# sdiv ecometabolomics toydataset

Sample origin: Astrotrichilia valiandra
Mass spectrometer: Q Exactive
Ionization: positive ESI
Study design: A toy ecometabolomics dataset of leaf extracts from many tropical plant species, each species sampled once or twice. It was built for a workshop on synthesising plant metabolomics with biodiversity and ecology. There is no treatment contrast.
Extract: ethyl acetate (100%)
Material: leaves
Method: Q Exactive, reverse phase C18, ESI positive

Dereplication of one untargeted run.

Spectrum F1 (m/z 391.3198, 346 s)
	m/z = 127.0391 | y = 100.0 | assignment = C6H7O3+
	m/z = 391.3202 | y = 74.6 | assignment = C25H43O3+ (precursor)
	m/z = 149.0234 | y = 40.9
	m/z = 69.0707 | y = 24.8 | assignment = C5H9+
	m/z = 183.1010 | y = 21.8
	m/z = 109.0287 | y = 21.6 | assignment = C6H5O2+
	m/z = 83.0861 | y = 17.3 | assignment = C6H11+
	m/z = 97.1016 | y = 16.4 | assignment = C7H13+
	m/z = 71.0864 | y = 15.5 | assignment = C5H11+
	m/z = 57.0708 | y = 13.0 | assignment = C4H9+
What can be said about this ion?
Ion formula C25H43O3+; adduct and structure open. (p = 0.92)

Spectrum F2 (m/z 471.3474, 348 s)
	m/z = 471.3471 | y = 100.0 | assignment = C30H47O4+ (precursor)
	m/z = 229.1589 | y = 67.2 | assignment = C16H21O+
	m/z = 453.3363 | y = 40.9 | assignment = C30H45O3+ (loss of H2O)
	m/z = 233.1535 | y = 13.8 | assignment = C15H21O2+
	m/z = 247.1694 | y = 12.6 | assignment = C16H23O2+
	m/z = 435.3261 | y = 9.4 | assignment = C30H43O2+ (loss of 2 H2O)
	m/z = 109.1014 | y = 9.1 | assignment = C8H13+
	m/z = 95.0860 | y = 7.4 | assignment = C7H11+
	m/z = 283.2062 | y = 7.3 | assignment = C20H27O+ (loss of C10H20O3)
	m/z = 81.0706 | y = 6.6 | assignment = C6H9+
What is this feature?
Ion formula C30H47O4+; adduct and structure open. (p = 1.00)

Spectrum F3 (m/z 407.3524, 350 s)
	m/z = 389.3419 | y = 100.0 | assignment = C26H45O2+ (loss of H2O)
	m/z = 125.0601 | y = 23.7 | assignment = C7H9O2+
	m/z = 139.0758 | y = 16.0 | assignment = C8H11O2+
	m/z = 69.0707 | y = 10.6 | assignment = C5H9+
	m/z = 153.0913 | y = 9.2 | assignment = C9H13O2+
	m/z = 167.1073 | y = 8.8 | assignment = C10H15O2+
	m/z = 181.1231 | y = 8.2 | assignment = C11H17O2+
	m/z = 193.1227 | y = 6.6 | assignment = C12H17O2+
	m/z = 83.0864 | y = 5.0 | assignment = C6H11+
	m/z = 251.2021 | y = 3.2
Best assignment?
Ion formula C26H47O3+; adduct and structure open. (p = 0.99)

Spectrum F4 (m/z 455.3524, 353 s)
	m/z = 455.3549 | y = 100.0 | assignment = C30H47O3+ (precursor)
	m/z = 95.0862 | y = 35.4 | assignment = C7H11+
	m/z = 437.3431 | y = 34.1 | assignment = C30H45O2+ (loss of H2O)
	m/z = 109.1018 | y = 31.1 | assignment = C8H13+
	m/z = 107.0860 | y = 19.8 | assignment = C8H11+
	m/z = 123.1177 | y = 12.4 | assignment = C9H15+
	m/z = 133.1015 | y = 12.1 | assignment = C10H13+
	m/z = 121.1018 | y = 10.6 | assignment = C9H13+
	m/z = 81.0705 | y = 10.2 | assignment = C6H9+
	m/z = 119.0859 | y = 8.9 | assignment = C9H11+
Which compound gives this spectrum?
Ion formula C30H47O3+; adduct and structure open. Class: Prenol lipids. (p = 0.99)

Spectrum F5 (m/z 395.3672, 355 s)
	m/z = 109.1016 | y = 100.0 | assignment = C8H13+
	m/z = 95.0861 | y = 61.9 | assignment = C7H11+
	m/z = 205.1952 | y = 38.9 | assignment = C15H25+ (loss of C14H22)
	m/z = 395.3683 | y = 28.8 | assignment = C29H47+ (precursor)
	m/z = 121.1014 | y = 21.4 | assignment = C9H13+
	m/z = 81.0706 | y = 19.6 | assignment = C6H9+
	m/z = 107.0860 | y = 19.4 | assignment = C8H11+
	m/z = 189.1638 | y = 17.1 | assignment = C14H21+
	m/z = 149.1327 | y = 16.1 | assignment = C11H17+
	m/z = 135.1168 | y = 15.4 | assignment = C10H15+
What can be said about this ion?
Ion formula C29H47+; adduct and structure open. (p = 0.99)

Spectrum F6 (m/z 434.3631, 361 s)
	m/z = 343.2999 | y = 100.0 | assignment = C24H39O+ (loss of C3H9NO2)
	m/z = 137.0963 | y = 42.8 | assignment = C9H13O+
	m/z = 109.1017 | y = 12.6 | assignment = C8H13+
	m/z = 95.0861 | y = 9.1 | assignment = C7H11+
	m/z = 123.1170 | y = 3.6
What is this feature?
C27H48NO3+; most likely C27H44O3 as [M+NH4]+. No structure assigned. (p = 0.74)

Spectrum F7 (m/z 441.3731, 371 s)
	m/z = 167.1067 | y = 100.0 | assignment = C10H15O2+
	m/z = 441.3795 | y = 39.1
	m/z = 153.0908 | y = 28.0 | assignment = C9H13O2+
	m/z = 95.0861 | y = 22.1 | assignment = C7H11+
	m/z = 121.1012 | y = 16.7 | assignment = C9H13+
	m/z = 73.0292 | y = 15.1 | assignment = C3H5O2+
	m/z = 109.1015 | y = 14.8 | assignment = C8H13+
	m/z = 81.0705 | y = 12.4 | assignment = C6H9+
	m/z = 107.0858 | y = 11.1 | assignment = C8H11+
	m/z = 149.0959 | y = 8.7 | assignment = C10H13O+
What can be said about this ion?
Ion formula C30H49O2+; adduct and structure open. Class: Prenol lipids. (p = 1.00)

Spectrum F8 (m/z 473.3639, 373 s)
	m/z = 473.3647 | y = 100.0 | assignment = C30H49O4+ (precursor)
	m/z = 455.3531 | y = 44.1 | assignment = C30H47O3+ (loss of H2O)
	m/z = 109.1017 | y = 28.1 | assignment = C8H13+
	m/z = 95.0863 | y = 26.3 | assignment = C7H11+
	m/z = 81.0707 | y = 22.4 | assignment = C6H9+
	m/z = 107.0862 | y = 21.3 | assignment = C8H11+
	m/z = 93.0706 | y = 11.8 | assignment = C7H9+
	m/z = 105.0704 | y = 10.7 | assignment = C8H9+
	m/z = 119.0858 | y = 10.4 | assignment = C9H11+
	m/z = 149.1329 | y = 9.0 | assignment = C11H17+
Identity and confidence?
Ion formula C30H49O4+; adduct and structure open. Class: Prenol lipids. (p = 0.99)

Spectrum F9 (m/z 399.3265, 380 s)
	m/z = 399.3260 | y = 100.0 | assignment = C27H43O2+ (precursor)
	m/z = 95.0860 | y = 57.0 | assignment = C7H11+
	m/z = 109.1015 | y = 43.0 | assignment = C8H13+
	m/z = 121.1015 | y = 37.5 | assignment = C9H13+
	m/z = 205.1949 | y = 36.9 | assignment = C15H25+ (loss of C12H18O2)
	m/z = 107.0858 | y = 30.7 | assignment = C8H11+
	m/z = 177.1636 | y = 26.4 | assignment = C13H21+
	m/z = 81.0706 | y = 20.6 | assignment = C6H9+
	m/z = 149.1328 | y = 20.2 | assignment = C11H17+
	m/z = 193.1227 | y = 18.7 | assignment = C12H17O2+
What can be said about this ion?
Ion formula C27H43O2+; adduct and structure open. (p = 0.98)

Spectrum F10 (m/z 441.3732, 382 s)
	m/z = 441.3754 | y = 100.0 | assignment = C30H49O2+ (precursor)
	m/z = 95.0862 | y = 70.3 | assignment = C7H11+
	m/z = 109.1017 | y = 61.2 | assignment = C8H13+
	m/z = 121.1015 | y = 37.8 | assignment = C9H13+
	m/z = 85.0655 | y = 32.7 | assignment = C5H9O+
	m/z = 107.0860 | y = 30.0 | assignment = C8H11+
	m/z = 123.1172 | y = 29.3 | assignment = C9H15+
	m/z = 81.0707 | y = 27.9 | assignment = C6H9+
	m/z = 135.1171 | y = 25.2 | assignment = C10H15+
	m/z = 149.1328 | y = 23.1 | assignment = C11H17+
Identity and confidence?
Ion formula C30H49O2+; adduct and structure open. Class: Prenol lipids. (p = 1.00)

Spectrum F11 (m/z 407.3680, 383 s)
	m/z = 407.3702 | y = 100.0 | assignment = C30H47+ (precursor)
	m/z = 95.0863 | y = 46.1 | assignment = C7H11+
	m/z = 109.1019 | y = 34.4 | assignment = C8H13+
	m/z = 107.0861 | y = 32.9 | assignment = C8H11+
	m/z = 81.0709 | y = 25.7 | assignment = C6H9+
	m/z = 121.1017 | y = 21.1 | assignment = C9H13+
	m/z = 69.0709 | y = 20.3 | assignment = C5H9+
	m/z = 159.1176 | y = 20.1 | assignment = C12H15+
	m/z = 147.1172 | y = 19.9 | assignment = C11H15+
	m/z = 189.1649 | y = 19.7 | assignment = C14H21+
What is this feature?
Ion formula C30H47+; adduct and structure open. (p = 0.97)

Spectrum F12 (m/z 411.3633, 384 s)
	m/z = 137.1326 | y = 100.0 | assignment = C10H17+
	m/z = 95.0862 | y = 97.1 | assignment = C7H11+
	m/z = 411.3656 | y = 65.4 | assignment = C29H47O+ (precursor)
	m/z = 81.0707 | y = 64.3 | assignment = C6H9+
	m/z = 109.1017 | y = 38.5 | assignment = C8H13+
	m/z = 123.1172 | y = 26.5 | assignment = C9H15+
	m/z = 243.2111 | y = 19.8 | assignment = C18H27+ (loss of C11H20O)
	m/z = 107.0859 | y = 18.4 | assignment = C8H11+
	m/z = 121.1014 | y = 18.1 | assignment = C9H13+
	m/z = 135.1172 | y = 18.1 | assignment = C10H15+
What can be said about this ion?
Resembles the [M+H-H2O]+ spectrum of Betulin (C=C(C)C1CCC2(CO)CCC3(C)C(CCC4C5(C)CCC(O)C(C)(C)C5CCC43C)C12, m/z 425.3778); the precursor differs by -CH2. (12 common, 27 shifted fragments) Ion formula C29H47O+. The formula is firmer than the structure.
